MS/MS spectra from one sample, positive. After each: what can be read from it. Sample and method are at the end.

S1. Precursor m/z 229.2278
81.0701 = 3; 93.0700 = 3; 95.0856 = 5 = C7H11+ loss of C6H18N2O; 105.0701 = 3; 107.0857 = 3; 109.0650 = 3; 109.1014 = 4; 119.0858 = 3; 123.1169 = 2; 127.1119 = 5 = C8H15O+ loss of C5H14N2; 133.1014 = 4; 151.0755 = 3; 151.1121 = 3; 179.1183 = 6; 184.1699 = 100 = C11H22NO+ loss of C2H7N; 193.1226 = 3; 197.1288 = 36; 229.2278 = 39 = C13H29N2O+ precursor
Interpretation: C13H29N2O+; most likely C13H28N2O as [M+H]+. No structure assigned. Retention 5.7 min.
Ranked candidates for C13H28N2O [M+H]+: N-[3-(dimethylamino)propyl]octanamide, CCCCCCCC(=O)NCCCN(C)C: 50% | none of these: 50%

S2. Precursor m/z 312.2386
89.0599 = 21 = C4H9O2+; 101.0599 = 41 = C5H9O2+; 103.0756 = 6 = C5H11O2+; 115.0757 = 6 = C6H11O2+ loss of C8H23NO4; 117.0548 = 33 = C5H9O3+ loss of C9H25NO3; 117.0912 = 100 = C6H13O2+ loss of C8H21NO4; 133.0863 = 9; 145.0861 = 7 = C7H13O3+ loss of C7H21NO3; 161.1175 = 24 = C8H17O3+ loss of C6H17NO3; 203.1069 = 9; 231.1017 = 7; 234.1172 = 6; 249.1120 = 6; 277.1078 = 8; 277.1440 = 7; 294.1462 = 6; 294.1727 = 7; 295.2117 = 11 = C14H31O6+ loss of NH3
Interpretation: C14H34NO6+; most likely C14H30O6 as [M+NH4]+. No structure assigned. Retention 5.5 min.
Ranked candidates for C14H30O6 [M+NH4]+: 3,6,9,12,15,18-Hexaoxaicosane, CCOCCOCCOCCOCCOCCOCC: 18% | none of these: 82%

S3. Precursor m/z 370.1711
89.0599 = 4 = C4H9O2+; 101.0599 = 3; 103.0391 = 14 = C4H7O3+; 115.0756 = 9 = C6H11O2+; 117.0548 = 100 = C5H9O3+; 129.0548 = 21 = C6H9O3+; 131.0705 = 2; 133.0860 = 4; 219.0867 = 5 = C9H15O6+ loss of C5H13NO4
Interpretation: C14H28NO10+; most likely C14H24O10 as [M+NH4]+. No structure assigned. Class: Carboxylic acids and derivatives. Retention 5.3 min.

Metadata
Source given for the study: environmental samples
MS platform: Q Exactive
Preparation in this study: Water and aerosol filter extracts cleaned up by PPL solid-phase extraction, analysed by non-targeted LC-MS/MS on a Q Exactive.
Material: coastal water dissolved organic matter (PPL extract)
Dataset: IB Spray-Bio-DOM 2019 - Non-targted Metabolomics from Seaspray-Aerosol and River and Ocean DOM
